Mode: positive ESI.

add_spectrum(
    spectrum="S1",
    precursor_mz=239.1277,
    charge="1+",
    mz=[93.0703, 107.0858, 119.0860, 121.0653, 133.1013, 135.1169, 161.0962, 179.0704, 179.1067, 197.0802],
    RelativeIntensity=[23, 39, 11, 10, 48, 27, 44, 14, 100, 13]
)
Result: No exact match. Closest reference: Loliolide, CC1(C)CC(O)CC2(C)OC(=O)C=C12 ([M+H]+ 197.1172), shifted by +42.0106 (+C2H2O). Formula C13H18O4, [M+H]+. Reads as an acetyl group added. The scaffold is a hypothesis. RT 6.5 min.
Peaks:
- 93.0703 = C7H9+ loss of C6H10O4
- 107.0858 = C8H11+ loss of C5H8O4
- 119.0860 = C9H11+ loss of C4H8O4
- 121.0653 = C8H9O+ loss of C5H10O3
- 133.1013 = C10H13+ loss of C3H6O4
- 135.1169 = C10H15+ loss of C3H4O4
- 161.0962 = C11H13O+ loss of C2H6O3
- 179.0704 = C10H11O3+ loss of C3H8O
- 179.1067 = C11H15O2+ loss of C2H4O2

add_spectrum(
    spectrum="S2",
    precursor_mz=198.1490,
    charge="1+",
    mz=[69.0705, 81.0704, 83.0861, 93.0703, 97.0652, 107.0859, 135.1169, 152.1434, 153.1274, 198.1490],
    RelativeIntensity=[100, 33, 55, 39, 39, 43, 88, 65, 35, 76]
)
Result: Tentative composition C11H20NO2+. RT 6.7 min.
Peaks:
- 69.0705 = C5H9+ loss of C6H11NO2
- 81.0704 = C6H9+ loss of C5H11NO2
- 83.0861 = C6H11+ loss of C5H9NO2
- 93.0703 = C7H9+ loss of C4H11NO2
- 97.0652 = C6H9O+ loss of C5H11NO
- 107.0859 = C8H11+ loss of C3H9NO2
- 135.1169 = C10H15+ loss of CH5NO2
- 152.1434 = C10H18N+ loss of CH2O2
- 153.1274 = C10H17O+ loss of CH3NO
- 198.1490 = C11H20NO2+ (precursor)

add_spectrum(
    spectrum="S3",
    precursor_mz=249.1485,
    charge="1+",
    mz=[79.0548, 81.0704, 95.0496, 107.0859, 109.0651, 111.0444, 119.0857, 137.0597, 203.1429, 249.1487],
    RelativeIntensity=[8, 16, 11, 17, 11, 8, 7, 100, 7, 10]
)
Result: Level 3: related to the [M+H]+ ion of Isopetasol, CC(C)=C1CC2(C)C(=CC1=O)CCC(O)C2C, with +O -H2 (+13.9793 Da). Likely C15H20O3, observed as [M+H]+. Treat the relationship as a lead only. RT 6.8 min.
Peaks:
- 79.0548 = C6H7+ loss of C9H14O3
- 81.0704 = C6H9+ loss of C9H12O3
- 95.0496 = C6H7O+ loss of C9H14O2
- 107.0859 = C8H11+ loss of C7H10O3
- 109.0651 = C7H9O+ loss of C8H12O2
- 111.0444 = C6H7O2+ loss of C9H14O
- 119.0857 = C9H11+ loss of C6H10O3
- 137.0597 = C8H9O2+ loss of C7H12O
- 203.1429 = C14H19O+ loss of CH2O2
- 249.1487 = C15H21O3+ (precursor)

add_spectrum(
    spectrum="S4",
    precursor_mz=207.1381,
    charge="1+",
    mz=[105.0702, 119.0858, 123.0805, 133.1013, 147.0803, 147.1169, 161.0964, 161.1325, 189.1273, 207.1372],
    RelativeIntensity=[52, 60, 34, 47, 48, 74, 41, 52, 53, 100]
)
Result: Ion formula C13H19O2+; adduct and structure open. RT 6.6 min.
Peaks:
- 105.0702 = C8H9+ loss of C5H10O2
- 119.0858 = C9H11+ loss of C4H8O2
- 123.0805 = C8H11O+ loss of C5H8O
- 133.1013 = C10H13+ loss of C3H6O2
- 147.0803 = C10H11O+ loss of C3H8O
- 147.1169 = C11H15+ loss of C2H4O2
- 161.0964 = C11H13O+ loss of C2H6O
- 161.1325 = C12H17+ loss of CH2O2
- 189.1273 = C13H17O+ loss of H2O
- 207.1372 = C13H19O2+ (precursor)

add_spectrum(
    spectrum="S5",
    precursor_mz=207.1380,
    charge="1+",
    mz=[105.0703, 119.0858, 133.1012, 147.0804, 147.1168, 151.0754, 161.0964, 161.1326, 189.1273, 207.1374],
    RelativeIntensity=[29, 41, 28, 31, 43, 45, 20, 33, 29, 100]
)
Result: Ion formula C13H19O2+; adduct and structure open. RT 6.7 min.
Peaks:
- 105.0703 = C8H9+ loss of C5H10O2
- 119.0858 = C9H11+ loss of C4H8O2
- 133.1012 = C10H13+ loss of C3H6O2
- 147.0804 = C10H11O+ loss of C3H8O
- 147.1168 = C11H15+ loss of C2H4O2
- 151.0754 = C9H11O2+ loss of C4H8
- 161.0964 = C11H13O+ loss of C2H6O
- 161.1326 = C12H17+ loss of CH2O2
- 189.1273 = C13H17O+ loss of H2O
- 207.1374 = C13H19O2+ (precursor)

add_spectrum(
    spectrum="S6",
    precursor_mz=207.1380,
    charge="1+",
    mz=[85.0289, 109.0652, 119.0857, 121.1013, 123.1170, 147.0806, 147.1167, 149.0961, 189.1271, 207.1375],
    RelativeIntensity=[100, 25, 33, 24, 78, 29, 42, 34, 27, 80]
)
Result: Ion formula C13H19O2+; adduct and structure open. RT 6.8 min.
Peaks:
- 85.0289 = C4H5O2+ loss of C9H14
- 109.0652 = C7H9O+ loss of C6H10O
- 119.0857 = C9H11+ loss of C4H8O2
- 121.1013 = C9H13+ loss of C4H6O2
- 123.1170 = C9H15+ loss of C4H4O2
- 147.0806 = C10H11O+ loss of C3H8O
- 147.1167 = C11H15+ loss of C2H4O2
- 149.0961 = C10H13O+ loss of C3H6O
- 189.1271 = C13H17O+ loss of H2O
- 207.1375 = C13H19O2+ (precursor)

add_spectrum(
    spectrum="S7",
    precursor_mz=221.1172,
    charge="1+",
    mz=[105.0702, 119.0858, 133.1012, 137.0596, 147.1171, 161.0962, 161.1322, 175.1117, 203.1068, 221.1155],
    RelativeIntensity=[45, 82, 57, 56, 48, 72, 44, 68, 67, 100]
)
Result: Unknown. RT 6.5 min.

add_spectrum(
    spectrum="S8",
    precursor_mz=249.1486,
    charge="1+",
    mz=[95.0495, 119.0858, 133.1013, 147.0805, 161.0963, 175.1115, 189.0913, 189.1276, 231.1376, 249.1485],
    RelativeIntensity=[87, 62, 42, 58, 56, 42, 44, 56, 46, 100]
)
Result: Likely formula C15H20O3 ([M+H]+, ion C15H21O3+). RT 6.9 min.
Peaks:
- 95.0495 = C6H7O+ loss of C9H14O2
- 119.0858 = C9H11+ loss of C6H10O3
- 133.1013 = C10H13+ loss of C5H8O3
- 147.0805 = C10H11O+ loss of C5H10O2
- 161.0963 = C11H13O+ loss of C4H8O2
- 175.1115 = C12H15O+ loss of C3H6O2
- 189.0913 = C12H13O2+ loss of C3H8O
- 189.1276 = C13H17O+ loss of C2H4O2
- 231.1376 = C15H19O2+ loss of H2O
- 249.1485 = C15H21O3+ (precursor)

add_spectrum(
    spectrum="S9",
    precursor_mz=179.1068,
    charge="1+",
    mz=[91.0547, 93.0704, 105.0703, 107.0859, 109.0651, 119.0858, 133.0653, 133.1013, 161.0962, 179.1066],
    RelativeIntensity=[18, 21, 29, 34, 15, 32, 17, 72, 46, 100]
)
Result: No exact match. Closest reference: Dihydrojasmonic Acid, CCCCCC1C(=O)CCC1CC(=O)O ([M+H-2H2O]+ 177.1274), shifted by +1.9793 (+O -CH2). Ion formula C11H15O2+. Treat the relationship as a lead only. RT 6.8 min.
Peaks:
- 91.0547 = C7H7+ loss of C4H8O2
- 93.0704 = C7H9+ loss of C4H6O2
- 105.0703 = C8H9+ loss of C3H6O2
- 107.0859 = C8H11+ loss of C3H4O2
- 109.0651 = C7H9O+ loss of C4H6O
- 119.0858 = C9H11+ loss of C2H4O2
- 133.0653 = C9H9O+ loss of C2H6O
- 133.1013 = C10H13+ loss of CH2O2
- 161.0962 = C11H13O+ loss of H2O
- 179.1066 = C11H15O2+ (precursor)

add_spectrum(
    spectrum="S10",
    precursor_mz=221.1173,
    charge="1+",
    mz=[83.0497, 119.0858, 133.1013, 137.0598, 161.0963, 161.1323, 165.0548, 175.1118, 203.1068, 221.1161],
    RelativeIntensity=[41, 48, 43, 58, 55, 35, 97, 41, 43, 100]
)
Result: Not annotated. RT 6.9 min.

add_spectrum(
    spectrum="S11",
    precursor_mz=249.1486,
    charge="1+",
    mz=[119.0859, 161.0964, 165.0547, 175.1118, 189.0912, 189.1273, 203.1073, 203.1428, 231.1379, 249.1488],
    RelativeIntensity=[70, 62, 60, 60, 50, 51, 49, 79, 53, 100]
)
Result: Likely formula C15H20O3 ([M+H]+, ion C15H21O3+). RT 6.9 min.
Peaks:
- 119.0859 = C9H11+ loss of C6H10O3
- 161.0964 = C11H13O+ loss of C4H8O2
- 165.0547 = C9H9O3+ loss of C6H12
- 175.1118 = C12H15O+ loss of C3H6O2
- 189.0912 = C12H13O2+ loss of C3H8O
- 189.1273 = C13H17O+ loss of C2H4O2
- 203.1073 = C13H15O2+ loss of C2H6O
- 203.1428 = C14H19O+ loss of CH2O2
- 231.1379 = C15H19O2+ loss of H2O
- 249.1488 = C15H21O3+ (precursor)

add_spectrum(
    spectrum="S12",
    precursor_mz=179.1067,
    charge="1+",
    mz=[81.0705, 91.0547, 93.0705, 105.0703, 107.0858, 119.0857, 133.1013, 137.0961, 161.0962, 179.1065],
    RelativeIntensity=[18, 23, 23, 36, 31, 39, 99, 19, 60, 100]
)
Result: Level 3: related to the [M+H-2H2O]+ ion of Dihydrojasmonic Acid, CCCCCC1C(=O)CCC1CC(=O)O, with +O -CH2 (+1.9793 Da). Ion formula C11H15O2+. The formula is firmer than the structure. RT 6.5 min.
Peaks:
- 81.0705 = C6H9+ loss of C5H6O2
- 91.0547 = C7H7+ loss of C4H8O2
- 93.0705 = C7H9+ loss of C4H6O2
- 105.0703 = C8H9+ loss of C3H6O2
- 107.0858 = C8H11+ loss of C3H4O2
- 119.0857 = C9H11+ loss of C2H4O2
- 133.1013 = C10H13+ loss of CH2O2
- 137.0961 = C9H13O+ loss of C2H2O
- 161.0962 = C11H13O+ loss of H2O
- 179.1065 = C11H15O2+ (precursor)

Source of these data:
Source given for the study: environmental samples
MS platform: Q Exactive HF
Preparation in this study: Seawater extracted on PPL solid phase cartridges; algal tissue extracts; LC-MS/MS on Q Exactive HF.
Water position: Mid_water
Setting: kelp forest site 2
Material: seawater dissolved organic matter
Extract: PPL solid phase extraction
Project: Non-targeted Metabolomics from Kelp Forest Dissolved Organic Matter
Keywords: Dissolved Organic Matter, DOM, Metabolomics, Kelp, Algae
